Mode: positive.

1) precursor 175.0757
> 50 %: 175.0756 [C11H11O2+ (precursor)]
20–50 %: 115.0548 [C9H7+]; 160.0524 [C10H8O2+•]
5–20 %: 68.0503; 74.0610; 80.0503; 81.0340 [C5H5O+]; 81.0705; 91.0548 [C7H7+]; 98.9849; 105.0704 [C8H9+]; 108.0449; 117.0704 [C9H9+]; 119.0860 [C9H11+]; 126.0555; 130.0654; 133.1015; 143.0490 [C10H7O+]; 147.1172; 148.0759; 158.0814; 161.0565
Identity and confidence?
The ion is C11H11O2+. May be an in-source fragment. (p = 1.00). tR 877 s.

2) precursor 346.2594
> 50 %: 107.0499 [C7H7O+]
20–50 %: 256.1358
5–20 %: 67.0551 [C5H7+]; 69.0708 [C5H9+]; 76.0401; 79.0550 [C6H7+]; 81.0706 [C6H9+]; 93.0708 [C7H9+]; 95.0863 [C7H11+]; 97.0657 [C6H9O+]; 103.0397 [C4H7O3+]; 107.0864 [C8H11+]; 108.0529; 119.0861 [C9H11+]; 125.0969 [C8H13O+]; 156.0809 [C11H10N+]; 240.1399; 268.1351; 275.1995; 286.1447; 293.2131 [C18H29O3+]; 311.2215
Best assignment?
Ion C18H36NO5+, likely [M+NH4]+ of C18H32O5; structure open. (p = 0.91). tR 883 s.

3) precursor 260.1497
> 50 %: 106.0505 [C3H8NO3+]
20–50 %: 60.0453 [C2H6NO+]; 67.0550 [C5H7+]; 109.1017 [C8H13+]
5–20 %: 80.0502 [C5H6N+]; 81.0342 [C5H5O+]; 88.0398 [C3H6NO2+]; 91.0550 [C7H7+]; 108.0450 [C6H6NO+]; 119.0859 [C9H11+]; 125.0716; 126.0552 [C6H8NO2+]; 149.0235; 173.1182 [C9H17O3+]; 175.1455; 232.1084; 233.0930; 242.1386; 260.1496 [C12H22NO5+ (precursor)]
≤ 5 %: 175.0877; 201.1260; 243.1166
Annotation?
Ion C12H22NO5+, likely [M+H]+ of C12H21NO5; structure open. (p = 0.95). tR 882 s.

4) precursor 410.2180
> 50 %: 167.0707 [C9H11O3+]
5–20 %: 79.0548 [C6H7+]; 107.0500 [C7H7O+]; 139.0760 [C8H11O2+]; 151.0396 [C8H7O3+]; 168.0741; 351.2137; 392.2447
≤ 5 %: 120.0661; 124.0525; 290.0667; 348.2537
Annotation?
Ion C21H32NO7+, likely [M+NH4]+ of C21H28O7; structure open. (p = 0.94). tR 879 s.

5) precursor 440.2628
> 50 %: 440.2633 [C21H39NNaO7+ (precursor)]
5–20 %: 335.2205 [C18H32NaO4+]; 353.2315 [C18H34NaO5+]; 422.2521
≤ 5 %: 70.0659 [C4H8N+]; 84.0452 [C4H6NO+]; 84.0815 [C5H10N+]; 107.0493 [C7H7O+]; 128.0326 [C3H7NNaO3+]; 129.0661; 130.0868 [C6H12NO2+]; 137.0604 [C8H9O2+]; 264.3337; 336.2243; 351.2184 [C20H31O5+]; 369.2240; 378.2639 [C20H37NNaO4+]; 379.2657; 423.2546
What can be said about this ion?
Ion C21H39NNaO7+, likely [M+Na]+ of C21H39NO7; structure open. (p = 0.98). tR 880 s.

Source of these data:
Organism: Cyrtopodium glutiniferum
Instrument: Q Exactive Plus
Preparation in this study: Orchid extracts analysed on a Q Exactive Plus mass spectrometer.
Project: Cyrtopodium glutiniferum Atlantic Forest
